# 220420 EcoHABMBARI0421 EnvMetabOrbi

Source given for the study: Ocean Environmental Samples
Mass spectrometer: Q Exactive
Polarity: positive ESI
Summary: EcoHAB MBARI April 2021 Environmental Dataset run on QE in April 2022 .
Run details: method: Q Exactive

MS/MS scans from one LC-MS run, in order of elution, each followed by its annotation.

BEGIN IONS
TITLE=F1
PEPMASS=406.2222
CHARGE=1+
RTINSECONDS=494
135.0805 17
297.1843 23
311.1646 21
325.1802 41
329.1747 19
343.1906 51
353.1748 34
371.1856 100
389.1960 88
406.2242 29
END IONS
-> Fragments: 389.1960 C22H29O6+, 371.1856 C22H27O5+, 343.1906 C21H27O4+, 325.1802 C21H25O3+. Likely formula C22H28O6 ([M+NH4]+, ion C22H32NO6+). Confidence 0.96.

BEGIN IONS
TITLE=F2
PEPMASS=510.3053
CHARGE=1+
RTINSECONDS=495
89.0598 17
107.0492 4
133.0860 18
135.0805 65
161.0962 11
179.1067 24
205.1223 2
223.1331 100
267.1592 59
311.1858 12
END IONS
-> Likely formula C27H40O8 ([M+NH4]+, ion C27H44NO8+). Class: Benzene and substituted derivatives. Confidence 0.98.
Chance of each structure for C27H40O8 [M+NH4]+: CC(C)(c1ccc(OCCOCCOCCO)cc1)c1ccc(OCCOCCOCCO)cc1 25%; CC(C)(c1ccc(OCCOCCO)cc1)c1ccc(OCCOCCOCCOCCO)cc1 (in silico) 8%; CCC(c1ccc(OCCOCCOCCO)cc1)c1ccc(OCCOCCOCCO)cc1 4%; not listed 63%

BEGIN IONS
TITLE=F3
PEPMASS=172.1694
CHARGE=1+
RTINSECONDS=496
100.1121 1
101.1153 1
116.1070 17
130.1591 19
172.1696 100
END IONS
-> Fragment formulas: 130.1591 C8H20N+, 116.1070 C6H14NO+, 100.1121 C6H14N+. Likely formula C10H21NO ([M+H]+, ion C10H22NO+). Class: Carboxylic acids and derivatives. Confidence 0.92.
Chance of each structure for C10H21NO [M+H]+: N,N-Dibutylacetamide, CCCCN(CCCC)C(C)=O 29%; not listed 71%

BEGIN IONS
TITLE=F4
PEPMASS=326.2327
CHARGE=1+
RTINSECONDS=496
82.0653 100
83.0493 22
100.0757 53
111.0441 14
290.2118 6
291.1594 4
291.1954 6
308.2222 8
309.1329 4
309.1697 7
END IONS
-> Fragments: 100.0757 C5H10NO+, 82.0653 C5H8N+. The ion is C18H32NO4+. Confidence 1.00.

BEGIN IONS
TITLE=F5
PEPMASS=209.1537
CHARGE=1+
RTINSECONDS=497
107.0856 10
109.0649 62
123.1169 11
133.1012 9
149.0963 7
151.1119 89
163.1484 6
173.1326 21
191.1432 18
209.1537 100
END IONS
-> Assigned ions: 191.1432 C13H19O+, 173.1326 C13H17+, 151.1119 C10H15O+, 109.0649 C7H9O+. The ion is C13H21O2+. Confidence 1.00.

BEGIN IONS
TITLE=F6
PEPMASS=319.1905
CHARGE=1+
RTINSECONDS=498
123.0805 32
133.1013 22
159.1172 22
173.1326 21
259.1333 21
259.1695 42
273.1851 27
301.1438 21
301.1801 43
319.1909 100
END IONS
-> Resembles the [M+H]+ spectrum of parthenolide (C=C1C(=O)OC2C1CCC(C)=CCCC1(C)OC21, m/z 249.1485); the precursor differs by +C4H6O. (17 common, 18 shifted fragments) Ion C19H27O4+, neutral C19H26O4. Treat the relationship as a lead only.

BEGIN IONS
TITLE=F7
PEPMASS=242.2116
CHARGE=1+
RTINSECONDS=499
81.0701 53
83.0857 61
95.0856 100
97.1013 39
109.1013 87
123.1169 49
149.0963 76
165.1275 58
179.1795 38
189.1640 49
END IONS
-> Assigned ions: 165.1275 C11H17O+, 109.1013 C8H13+, 95.0856 C7H11+, 83.0857 C6H11+. The ion is C14H28NO2+. Confidence 0.91.

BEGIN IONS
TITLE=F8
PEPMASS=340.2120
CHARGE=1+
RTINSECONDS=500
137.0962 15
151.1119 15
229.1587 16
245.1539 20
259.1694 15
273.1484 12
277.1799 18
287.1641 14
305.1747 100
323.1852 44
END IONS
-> Likely formula C18H26O5 ([M+NH4]+, ion C18H30NO5+). Confidence 1.00.

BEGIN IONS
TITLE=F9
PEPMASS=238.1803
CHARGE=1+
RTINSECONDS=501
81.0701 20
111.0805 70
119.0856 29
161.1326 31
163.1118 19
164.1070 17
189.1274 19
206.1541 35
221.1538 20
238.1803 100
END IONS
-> Fragment formulas: 206.1541 C13H20NO+, 161.1326 C12H17+, 119.0856 C9H11+, 111.0805 C7H11O+. The ion is C14H24NO2+. Confidence 0.95.

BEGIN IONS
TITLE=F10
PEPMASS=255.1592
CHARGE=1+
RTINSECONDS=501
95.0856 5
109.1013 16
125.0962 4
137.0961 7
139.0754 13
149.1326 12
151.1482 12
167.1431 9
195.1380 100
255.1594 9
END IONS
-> Main product ions: 195.1380 C12H19O2+, 167.1431 C11H19O+, 151.1482 C11H19+, 149.1326 C11H17+, 139.0754 C8H11O2+, 109.1013 C8H13+. The ion is C14H23O4+. Confidence 0.99.

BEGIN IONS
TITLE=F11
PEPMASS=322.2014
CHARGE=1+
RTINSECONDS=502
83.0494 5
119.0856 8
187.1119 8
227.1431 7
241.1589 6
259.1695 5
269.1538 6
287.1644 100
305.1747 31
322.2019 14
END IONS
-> Likely formula C18H24O4 ([M+NH4]+, ion C18H28NO4+). Confidence 0.99.
Chance of each structure for C18H24O4 [M+NH4]+: CC1=CC(=O)C(C)(CCC(=O)O)C2C3CC4CC12CC4(C)O3 14%; CC(C=CC1(O)C(C)=C(C2CC2)C(=O)CC1(C)C)=CC(=O)O 13%; C=CCC1=C(C)C(O)(C=CC(C)=CC(=O)O)C(C)(C)CC1=O 6%; CC12CCC34CC3(CC(=O)O)C(=O)CCC4C1(C)CCC2=O 6%; not listed 61%

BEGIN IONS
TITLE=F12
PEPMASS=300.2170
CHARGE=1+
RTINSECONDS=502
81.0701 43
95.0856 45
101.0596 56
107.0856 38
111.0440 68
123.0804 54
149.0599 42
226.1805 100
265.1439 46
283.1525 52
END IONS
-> Fragment formulas: 226.1805 C13H24NO2+, 123.0804 C8H11O+, 111.0440 C6H7O2+, 101.0596 C5H9O2+, 95.0856 C7H11+, 81.0701 C6H9+. The ion is C16H30NO4+. Confidence 0.97.

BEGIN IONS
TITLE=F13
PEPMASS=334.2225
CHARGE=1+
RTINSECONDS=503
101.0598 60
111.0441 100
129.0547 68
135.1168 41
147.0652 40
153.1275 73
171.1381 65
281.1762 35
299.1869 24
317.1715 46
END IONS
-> Likely formula C16H28O6 ([M+NH4]+, ion C16H32NO6+). Confidence 0.95.
Chance of each structure for C16H28O6 [M+NH4]+: O=C(O)CCCCCCCCCOC(=O)CCCCC(=O)O (in silico) 17%; not listed 83%

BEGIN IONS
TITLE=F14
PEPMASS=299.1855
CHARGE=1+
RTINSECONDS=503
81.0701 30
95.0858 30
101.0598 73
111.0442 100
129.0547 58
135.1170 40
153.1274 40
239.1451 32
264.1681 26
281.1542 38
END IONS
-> Fragment formulas: 111.0442 C6H7O2+, 101.0598 C5H9O2+. The ion is C16H27O5+. Confidence 1.00.

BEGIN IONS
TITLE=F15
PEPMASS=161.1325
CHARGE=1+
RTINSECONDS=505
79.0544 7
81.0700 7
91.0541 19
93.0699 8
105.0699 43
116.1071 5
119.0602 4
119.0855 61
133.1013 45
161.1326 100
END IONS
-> The ion is C12H17+. Confidence 0.99.

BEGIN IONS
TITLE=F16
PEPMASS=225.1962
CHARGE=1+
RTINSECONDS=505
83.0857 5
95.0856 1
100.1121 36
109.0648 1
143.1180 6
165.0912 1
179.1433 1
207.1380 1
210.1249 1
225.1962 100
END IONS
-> Dicyclohexylurea, O=C(NC1CCCCC1)NC1CCCCC1; C13H24N2O, [M+H]+. No standard was run. Confidence 0.96.
Chance of each structure for C13H24N2O [M+H]+: Dicyclohexylurea, O=C(NC1CCCCC1)NC1CCCCC1 96%; not listed 4%

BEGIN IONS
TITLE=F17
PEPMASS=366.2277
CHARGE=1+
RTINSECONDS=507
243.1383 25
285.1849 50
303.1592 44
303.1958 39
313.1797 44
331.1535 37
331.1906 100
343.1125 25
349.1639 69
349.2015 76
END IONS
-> Likely formula C20H28O5 ([M+NH4]+, ion C20H32NO5+). Confidence 0.97.

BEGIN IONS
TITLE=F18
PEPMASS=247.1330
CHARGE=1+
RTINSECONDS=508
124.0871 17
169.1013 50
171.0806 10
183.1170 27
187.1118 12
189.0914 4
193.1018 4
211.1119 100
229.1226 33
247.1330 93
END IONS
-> The ion is C15H19O3+. Confidence 1.00.

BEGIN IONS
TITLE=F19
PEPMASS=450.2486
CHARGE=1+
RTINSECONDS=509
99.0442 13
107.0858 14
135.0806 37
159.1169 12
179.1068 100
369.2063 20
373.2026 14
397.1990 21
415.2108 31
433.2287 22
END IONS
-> Fragments: 415.2108 C24H31O6+, 179.1068 C11H15O2+, 135.0806 C9H11O+. Likely formula C24H32O7 ([M+NH4]+, ion C24H36NO7+). Confidence 0.96.

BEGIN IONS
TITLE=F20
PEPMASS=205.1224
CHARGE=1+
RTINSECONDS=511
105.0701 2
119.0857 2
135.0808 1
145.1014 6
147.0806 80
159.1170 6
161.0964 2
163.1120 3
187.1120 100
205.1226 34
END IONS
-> Main product ions: 187.1120 C13H15O+, 159.1170 C12H15+, 147.0806 C10H11O+, 145.1014 C11H13+. The ion is C13H17O2+. Confidence 1.00.

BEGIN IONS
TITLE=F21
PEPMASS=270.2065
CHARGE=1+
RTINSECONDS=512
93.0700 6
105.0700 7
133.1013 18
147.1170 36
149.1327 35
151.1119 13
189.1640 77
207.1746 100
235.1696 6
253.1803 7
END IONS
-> Assigned ions: 207.1746 C14H23O+, 189.1640 C14H21+, 151.1119 C10H15O+, 149.1327 C11H17+, 147.1170 C11H15+, 133.1013 C10H13+. Likely formula C15H24O3 ([M+NH4]+, ion C15H28NO3+). Confidence 0.98.

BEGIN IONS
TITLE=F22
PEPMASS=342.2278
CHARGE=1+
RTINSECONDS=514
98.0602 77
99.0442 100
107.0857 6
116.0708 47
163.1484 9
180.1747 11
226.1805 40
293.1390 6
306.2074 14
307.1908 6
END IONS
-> Fragment formulas: 99.0442 C5H7O2+, 98.0602 C5H8NO+. The ion is C18H32NO5+. Confidence 0.99.

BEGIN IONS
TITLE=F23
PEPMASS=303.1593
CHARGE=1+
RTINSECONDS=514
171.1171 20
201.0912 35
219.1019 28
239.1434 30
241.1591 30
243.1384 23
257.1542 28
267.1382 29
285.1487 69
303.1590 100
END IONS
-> The ion is C18H23O4+. Confidence 1.00.

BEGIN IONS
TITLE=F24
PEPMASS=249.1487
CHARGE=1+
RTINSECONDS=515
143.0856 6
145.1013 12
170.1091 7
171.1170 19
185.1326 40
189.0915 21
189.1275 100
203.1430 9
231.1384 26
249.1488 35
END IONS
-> Likely formula C15H20O3 ([M+H]+, ion C15H21O3+). Confidence 0.73.

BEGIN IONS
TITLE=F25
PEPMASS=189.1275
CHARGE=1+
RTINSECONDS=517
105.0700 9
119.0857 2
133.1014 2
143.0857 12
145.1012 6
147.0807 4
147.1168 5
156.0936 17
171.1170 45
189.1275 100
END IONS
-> The ion is C13H17O+. Confidence 1.00.

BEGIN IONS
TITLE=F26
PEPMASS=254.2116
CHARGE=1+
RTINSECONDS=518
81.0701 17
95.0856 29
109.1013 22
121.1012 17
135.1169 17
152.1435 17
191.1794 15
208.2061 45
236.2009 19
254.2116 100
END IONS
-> The ion is C15H28NO2+. Confidence 0.99.

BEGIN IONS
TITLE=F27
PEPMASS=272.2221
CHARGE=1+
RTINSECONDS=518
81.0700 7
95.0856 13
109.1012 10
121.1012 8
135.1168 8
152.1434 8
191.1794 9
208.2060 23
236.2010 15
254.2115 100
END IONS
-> Likely formula C15H29NO3 ([M+H]+, ion C15H30NO3+). Confidence 0.98.
Chance of each structure for C15H29NO3 [M+H]+: 15-amino-15-oxopentadecanoic acid, NC(=O)CCCCCCCCCCCCCC(=O)O (in silico) 16%; not listed 84%

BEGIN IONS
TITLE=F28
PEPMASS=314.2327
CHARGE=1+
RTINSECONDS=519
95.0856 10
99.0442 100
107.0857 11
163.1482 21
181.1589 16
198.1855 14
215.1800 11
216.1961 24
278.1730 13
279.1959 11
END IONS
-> Peaks explained: 216.1961 C12H26NO2+, 163.1482 C12H19+, 99.0442 C5H7O2+. The ion is C17H32NO4+. Confidence 0.98.

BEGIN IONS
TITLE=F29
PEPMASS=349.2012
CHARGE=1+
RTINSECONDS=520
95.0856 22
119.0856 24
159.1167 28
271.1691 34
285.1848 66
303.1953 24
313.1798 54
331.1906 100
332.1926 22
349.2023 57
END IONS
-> The ion is C20H29O5+. Confidence 1.00.

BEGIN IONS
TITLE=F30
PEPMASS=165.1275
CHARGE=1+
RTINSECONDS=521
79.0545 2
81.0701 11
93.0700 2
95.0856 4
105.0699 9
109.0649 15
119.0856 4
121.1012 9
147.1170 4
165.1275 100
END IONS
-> Assigned ions: 109.0649 C7H9O+, 105.0699 C8H9+, 81.0701 C6H9+. The ion is C11H17O+. Confidence 1.00.

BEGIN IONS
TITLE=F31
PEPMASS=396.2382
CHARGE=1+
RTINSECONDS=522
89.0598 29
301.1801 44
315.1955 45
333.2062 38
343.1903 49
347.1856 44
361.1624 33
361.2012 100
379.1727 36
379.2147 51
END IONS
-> Fragment formulas: 361.2012 C21H29O5+, 343.1903 C21H27O4+. Likely formula C21H30O6 ([M+NH4]+, ion C21H34NO6+). Confidence 0.96.

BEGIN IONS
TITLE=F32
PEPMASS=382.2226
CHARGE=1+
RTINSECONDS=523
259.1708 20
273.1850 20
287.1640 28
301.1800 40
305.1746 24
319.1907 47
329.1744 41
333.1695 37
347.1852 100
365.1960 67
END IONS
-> Peaks explained: 365.1960 C20H29O6+, 347.1852 C20H27O5+. Likely formula C20H28O6 ([M+NH4]+, ion C20H32NO6+). Confidence 0.96.

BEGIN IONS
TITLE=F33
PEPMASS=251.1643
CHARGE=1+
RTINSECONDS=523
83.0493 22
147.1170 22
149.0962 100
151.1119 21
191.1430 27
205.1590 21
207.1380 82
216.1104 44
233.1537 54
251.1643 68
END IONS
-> Assigned ions: 233.1537 C15H21O2+, 207.1380 C13H19O2+, 191.1430 C13H19O+, 149.0962 C10H13O+, 147.1170 C11H15+, 83.0493 C5H7O+. Likely formula C15H22O3 ([M+H]+, ion C15H23O3+). Confidence 0.70.

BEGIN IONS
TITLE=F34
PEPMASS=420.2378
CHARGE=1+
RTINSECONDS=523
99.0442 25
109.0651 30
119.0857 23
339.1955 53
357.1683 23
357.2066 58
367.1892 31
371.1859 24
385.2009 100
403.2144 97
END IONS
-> Fragments: 385.2009 C23H29O5+, 357.2066 C22H29O4+, 339.1955 C22H27O3+, 109.0651 C7H9O+. Likely formula C23H30O6 ([M+NH4]+, ion C23H34NO6+). Confidence 0.92.

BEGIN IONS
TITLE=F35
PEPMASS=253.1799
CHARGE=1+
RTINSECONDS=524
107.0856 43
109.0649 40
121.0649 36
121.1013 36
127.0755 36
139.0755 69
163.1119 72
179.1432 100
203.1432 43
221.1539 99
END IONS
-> The ion is C15H25O3+. Confidence 1.00.

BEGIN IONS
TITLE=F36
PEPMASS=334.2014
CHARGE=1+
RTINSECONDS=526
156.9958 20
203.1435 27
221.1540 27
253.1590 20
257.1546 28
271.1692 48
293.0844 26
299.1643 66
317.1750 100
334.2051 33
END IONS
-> Peaks explained: 317.1750 C19H25O4+, 299.1643 C19H23O3+. The ion is C19H28NO4+. Confidence 1.00.

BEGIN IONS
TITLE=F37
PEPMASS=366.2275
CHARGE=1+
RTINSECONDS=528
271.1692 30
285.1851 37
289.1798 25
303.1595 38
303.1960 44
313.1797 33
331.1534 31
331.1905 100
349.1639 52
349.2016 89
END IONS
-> Likely formula C20H28O5 ([M+NH4]+, ion C20H32NO5+). Confidence 0.96.

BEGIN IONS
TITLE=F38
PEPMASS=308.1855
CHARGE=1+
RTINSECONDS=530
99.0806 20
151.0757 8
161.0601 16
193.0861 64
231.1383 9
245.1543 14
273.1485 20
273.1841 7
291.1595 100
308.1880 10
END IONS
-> Likely formula C17H22O4 ([M+NH4]+, ion C17H26NO4+). Confidence 0.98.
